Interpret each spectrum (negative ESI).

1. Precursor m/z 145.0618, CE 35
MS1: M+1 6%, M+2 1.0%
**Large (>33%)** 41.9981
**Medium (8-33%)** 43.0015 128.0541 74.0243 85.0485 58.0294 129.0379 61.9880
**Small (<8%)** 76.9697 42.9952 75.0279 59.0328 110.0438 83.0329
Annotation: Likely formula C5H10N2O3 ([M-H]-, ion C5H9N2O3-). Class: Carboxylic acids and derivatives. Retention 515 s.
Possible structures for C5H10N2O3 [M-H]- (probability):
Glutamine, NC(=O)CCC(N)C(=O)O 0.28
CC(=O)NCC(N)C(=O)O 0.04
none of these 0.68
Assigned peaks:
m/z 41.9981 CNO-
m/z 58.0294 C2H4NO-
m/z 74.0243 C2H4NO2-

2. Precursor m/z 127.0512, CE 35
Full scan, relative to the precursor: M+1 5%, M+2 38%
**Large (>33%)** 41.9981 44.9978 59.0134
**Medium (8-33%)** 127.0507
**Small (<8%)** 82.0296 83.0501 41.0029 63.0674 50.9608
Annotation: Ion formula C5H7N2O2-; adduct and structure open. Retention 516 s.
Assigned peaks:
m/z 41.0029 C2HO-
m/z 41.9981 CNO-
m/z 44.9978 CHO2-
m/z 59.0134 C2H3O2-
m/z 82.0296 C4H4NO-
m/z 127.0507 precursor

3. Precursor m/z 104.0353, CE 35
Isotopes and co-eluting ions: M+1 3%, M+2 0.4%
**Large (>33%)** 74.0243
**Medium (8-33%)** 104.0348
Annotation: [M-H]- of C3H7NO3: SERINE, NC(CO)C(=O)O. Class: Carboxylic acids and derivatives. Retention 516 s.
Possible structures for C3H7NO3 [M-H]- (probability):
SERINE, NC(CO)C(=O)O 0.91
none of these 0.09
Assigned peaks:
m/z 74.0243 C2H4NO2- glycinate
m/z 104.0348 precursor

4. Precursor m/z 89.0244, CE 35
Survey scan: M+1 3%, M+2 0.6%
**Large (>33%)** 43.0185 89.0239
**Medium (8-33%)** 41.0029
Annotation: Ion formula C3H5O3-; adduct and structure open. Retention 517 s.
Assigned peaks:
m/z 41.0029 C2HO-
m/z 43.0185 C2H3O-
m/z 89.0239 precursor

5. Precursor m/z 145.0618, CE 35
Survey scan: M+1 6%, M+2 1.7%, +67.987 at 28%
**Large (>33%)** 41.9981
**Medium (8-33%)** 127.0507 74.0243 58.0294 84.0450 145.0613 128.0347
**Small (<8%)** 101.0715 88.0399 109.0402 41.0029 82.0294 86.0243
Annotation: [M-H]- of Glutamine (C5H10N2O3); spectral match. NC(CCC(=N)O)C(=O)O. Class: Organic acids and derivatives / Carboxylic acids and derivatives. Retention 520 s.
Assigned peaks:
m/z 41.9981 CNO-
m/z 58.0294 C2H4NO-
m/z 74.0243 C2H4NO2- glycinate
m/z 82.0294 C4H4NO-
m/z 84.0450 C4H6NO-
m/z 86.0243 C3H4NO2-
m/z 101.0715 C4H9N2O-
m/z 109.0402 C5H5N2O-
m/z 127.0507 C5H7N2O2-
m/z 128.0347 C5H6NO3-
m/z 145.0613 precursor

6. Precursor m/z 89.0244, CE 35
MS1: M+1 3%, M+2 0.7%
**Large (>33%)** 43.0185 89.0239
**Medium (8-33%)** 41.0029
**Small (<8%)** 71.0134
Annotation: Ion formula C3H5O3-; adduct and structure open. Retention 521 s.
Assigned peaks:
m/z 41.0029 C2HO-
m/z 43.0185 C2H3O-
m/z 89.0239 precursor

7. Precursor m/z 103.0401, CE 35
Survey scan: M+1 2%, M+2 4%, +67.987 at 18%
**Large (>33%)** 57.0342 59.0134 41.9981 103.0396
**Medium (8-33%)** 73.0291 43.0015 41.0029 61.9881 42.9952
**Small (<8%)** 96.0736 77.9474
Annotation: Ion formula C4H7O3-; adduct and structure open. Retention 524 s.
Assigned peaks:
m/z 41.0029 C2HO-
m/z 57.0342 C3H5O-
m/z 59.0134 C2H3O2-
m/z 73.0291 C3H5O2-
m/z 103.0396 precursor

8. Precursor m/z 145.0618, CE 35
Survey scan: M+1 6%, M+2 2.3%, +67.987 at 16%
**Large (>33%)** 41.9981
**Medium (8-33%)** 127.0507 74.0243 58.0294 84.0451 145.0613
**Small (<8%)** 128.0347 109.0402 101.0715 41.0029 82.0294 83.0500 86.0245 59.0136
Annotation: Putatively Glutamine (C5H10N2O3, [M-H]-): N=C(O)CCC(N)C(=O)O A positional isomer or stereoisomer could give the same spectrum. Class: Organic acids and derivatives / Carboxylic acids and derivatives. Retention 525 s.
Assigned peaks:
m/z 41.9981 CNO-
m/z 58.0294 C2H4NO-
m/z 74.0243 C2H4NO2- glycinate
m/z 82.0294 C4H4NO-
m/z 84.0451 C4H6NO-
m/z 86.0245 C3H4NO2-
m/z 101.0715 C4H9N2O-
m/z 109.0402 C5H5N2O-
m/z 127.0507 C5H7N2O2-
m/z 128.0347 C5H6NO3-
m/z 145.0613 precursor

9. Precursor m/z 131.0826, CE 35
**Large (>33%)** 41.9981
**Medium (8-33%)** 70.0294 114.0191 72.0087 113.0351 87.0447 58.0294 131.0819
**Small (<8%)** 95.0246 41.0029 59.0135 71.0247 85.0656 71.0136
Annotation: Ion formula C5H11N2O2-; adduct and structure open. Retention 525 s.
Assigned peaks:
m/z 41.0029 C2HO-
m/z 41.9981 CNO-
m/z 58.0294 C2H4NO-
m/z 59.0135 C2H3O2-
m/z 70.0294 C3H4NO-
m/z 71.0247 C2H3N2O-
m/z 72.0087 C2H2NO2-
m/z 87.0447 C4H7O2-
m/z 131.0819 precursor

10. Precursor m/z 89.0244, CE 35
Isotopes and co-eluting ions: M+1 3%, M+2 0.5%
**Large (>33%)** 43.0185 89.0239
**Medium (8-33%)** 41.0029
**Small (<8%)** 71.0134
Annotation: Ion formula C3H5O3-; adduct and structure open. Possibly formed in the source. Retention 526 s.
Assigned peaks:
m/z 41.0029 C2HO-
m/z 43.0185 C2H3O-
m/z 89.0239 precursor

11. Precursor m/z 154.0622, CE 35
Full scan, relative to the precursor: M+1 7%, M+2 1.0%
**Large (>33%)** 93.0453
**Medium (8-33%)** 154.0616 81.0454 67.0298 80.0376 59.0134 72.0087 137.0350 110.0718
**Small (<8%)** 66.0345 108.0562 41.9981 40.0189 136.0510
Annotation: C6H9N3O2, seen as [M-H]-. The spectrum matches histidine, NC(Cc1cnc[nH]1)C(=O)O (MSI level 2). Class: Organic acids and derivatives > Carboxylic acids and derivatives. Retention 526 s.
Assigned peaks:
m/z 66.0345 C4H4N-
m/z 67.0298 C3H3N2-
m/z 72.0087 C2H2NO2-
m/z 80.0376 C4H4N2-•
m/z 81.0454 C4H5N2- (piece *Cc1cnc[nH]1)
m/z 93.0453 C5H5N2-
m/z 108.0562 C5H6N3-
m/z 110.0718 C5H8N3-
m/z 136.0510 C6H6N3O-
m/z 137.0350 C6H5N2O2-
m/z 154.0616 precursor

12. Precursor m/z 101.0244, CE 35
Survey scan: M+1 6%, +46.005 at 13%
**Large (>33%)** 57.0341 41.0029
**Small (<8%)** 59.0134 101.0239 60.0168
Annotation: Ion formula C4H5O3-; adduct and structure open. Retention 528 s.
Assigned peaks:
m/z 41.0029 C2HO-
m/z 57.0341 C3H5O-
m/z 59.0134 C2H3O2-
m/z 101.0239 precursor

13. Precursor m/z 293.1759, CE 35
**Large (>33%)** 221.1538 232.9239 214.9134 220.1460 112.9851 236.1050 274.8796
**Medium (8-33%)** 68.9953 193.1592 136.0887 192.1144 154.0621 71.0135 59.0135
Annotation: Likely formula C17H26O4 ([M-H]-, ion C17H25O4-). Class: Prenol lipids. Retention 528 s.
Possible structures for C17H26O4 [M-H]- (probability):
CC(C)(C)C1=CC(O)(CCC(=O)O)C=C(C(C)(C)C)C1=O 0.43
2-(3,5-ditert-butyl-4-hydroxyphenoxy)propanoic acid, CC(Oc1cc(C(C)(C)C)c(O)c(C(C)(C)C)c1)C(=O)O 0.04
CCOC(=O)C1=CC(O)(C(C)(C)C)C(=O)C(C(C)(C)C)=C1 0.03
none of these 0.50
Assigned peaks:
m/z 59.0135 C2H3O2-
m/z 71.0135 C3H3O2-
m/z 136.0887 C9H12O-•
m/z 154.0621 C8H10O3-•
m/z 192.1144 C12H16O2-•
m/z 193.1592 C13H21O-
m/z 220.1460 C14H20O2-•
m/z 221.1538 C14H21O2-
m/z 236.1050 C13H16O4-•

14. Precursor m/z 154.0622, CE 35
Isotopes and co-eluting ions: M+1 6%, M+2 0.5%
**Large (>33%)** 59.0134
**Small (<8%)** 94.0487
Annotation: Ion formula C6H8N3O2-; adduct and structure open. Retention 529 s.
Assigned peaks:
m/z 59.0134 C2H3O2-

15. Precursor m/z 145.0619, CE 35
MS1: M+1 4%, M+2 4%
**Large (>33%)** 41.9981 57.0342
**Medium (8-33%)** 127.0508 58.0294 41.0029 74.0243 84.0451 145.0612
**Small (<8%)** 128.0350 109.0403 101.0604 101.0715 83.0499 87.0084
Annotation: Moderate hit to Glutamine, N=C(O)CCC(N)C(=O)O; C5H10N2O3 as [M-H]-. The formula is firmer than the structure. Belongs to Organic acids and derivatives / Carboxylic acids and derivatives. Retention 530 s.
Assigned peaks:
m/z 41.9981 CNO-
m/z 58.0294 C2H4NO-
m/z 74.0243 C2H4NO2-
m/z 84.0451 C4H6NO-
m/z 101.0715 C4H9N2O-
m/z 109.0403 C5H5N2O-
m/z 127.0508 C5H7N2O2-
m/z 128.0350 C5H6NO3-
m/z 145.0612 precursor

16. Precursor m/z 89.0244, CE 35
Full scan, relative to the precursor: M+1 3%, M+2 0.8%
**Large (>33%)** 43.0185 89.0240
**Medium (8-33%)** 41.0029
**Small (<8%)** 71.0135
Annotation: Ion formula C3H5O3-; adduct and structure open. Possibly formed in the source. Retention 530 s.
Assigned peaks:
m/z 41.0029 C2HO-
m/z 43.0185 C2H3O-
m/z 89.0240 precursor

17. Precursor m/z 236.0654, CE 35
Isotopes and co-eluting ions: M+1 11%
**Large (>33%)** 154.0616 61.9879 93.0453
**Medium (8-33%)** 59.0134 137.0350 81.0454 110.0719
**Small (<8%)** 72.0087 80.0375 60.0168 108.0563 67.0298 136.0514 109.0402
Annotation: Ion formula C8H11N3NaO4-; adduct and structure open. Class: Carboxylic acids and derivatives. This ion alone may not settle the call. Retention 532 s.
Assigned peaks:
m/z 59.0134 C2H3O2-
m/z 67.0298 C3H3N2-
m/z 72.0087 C2H2NO2-
m/z 81.0454 C4H5N2-
m/z 93.0453 C5H5N2-
m/z 108.0563 C5H6N3-
m/z 110.0719 C5H8N3-
m/z 137.0350 C6H5N2O2-
m/z 154.0616 C6H8N3O2-

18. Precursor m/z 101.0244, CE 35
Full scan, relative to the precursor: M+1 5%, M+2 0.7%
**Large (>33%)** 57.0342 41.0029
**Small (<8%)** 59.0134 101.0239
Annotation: Ion formula C4H5O3-; adduct and structure open. Retention 533 s.
Assigned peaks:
m/z 41.0029 C2HO-
m/z 57.0342 C3H5O-
m/z 101.0239 precursor

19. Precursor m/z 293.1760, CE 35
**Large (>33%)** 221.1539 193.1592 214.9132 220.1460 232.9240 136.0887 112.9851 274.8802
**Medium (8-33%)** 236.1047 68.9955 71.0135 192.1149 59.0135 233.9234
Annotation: Likely formula C17H26O4 ([M-H]-, ion C17H25O4-). Retention 533 s.
Possible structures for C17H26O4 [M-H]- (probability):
CC(C)(C)C1=CC(O)(CCC(=O)O)C=C(C(C)(C)C)C1=O 0.11
2-(3,5-ditert-butyl-4-hydroxyphenoxy)propanoic acid, CC(Oc1cc(C(C)(C)C)c(O)c(C(C)(C)C)c1)C(=O)O 0.11
none of these 0.78
Assigned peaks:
m/z 59.0135 C2H3O2-
m/z 71.0135 C3H3O2-
m/z 136.0887 C9H12O-•
m/z 192.1149 C12H16O2-•
m/z 193.1592 C13H21O-
m/z 220.1460 C14H20O2-•
m/z 221.1539 C14H21O2-
m/z 236.1047 C13H16O4-•

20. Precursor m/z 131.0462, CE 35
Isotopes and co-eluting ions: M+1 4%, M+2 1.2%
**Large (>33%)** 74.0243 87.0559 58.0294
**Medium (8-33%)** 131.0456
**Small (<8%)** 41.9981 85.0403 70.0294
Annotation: Ion formula C4H7N2O3-; adduct and structure open. Class: Carboxylic acids and derivatives. Retention 534 s.
Assigned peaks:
m/z 41.9981 CNO-
m/z 58.0294 C2H4NO-
m/z 74.0243 C2H4NO2-
m/z 85.0403 C3H5N2O-
m/z 87.0559 C3H7N2O-
m/z 131.0456 precursor

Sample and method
Organism or sample type: Homo sapiens
Mass spectrometer: Thermo Orbitrap Fusion Lumos Tribrid
Treatment: CD19 CAR T cell therapy
Time: day 28 after CAR T infusion
Method: HILIC negative
Material: bone marrow serum
Clinical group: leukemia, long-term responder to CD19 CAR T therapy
This injection: sample source: Bone marrow serum
Title: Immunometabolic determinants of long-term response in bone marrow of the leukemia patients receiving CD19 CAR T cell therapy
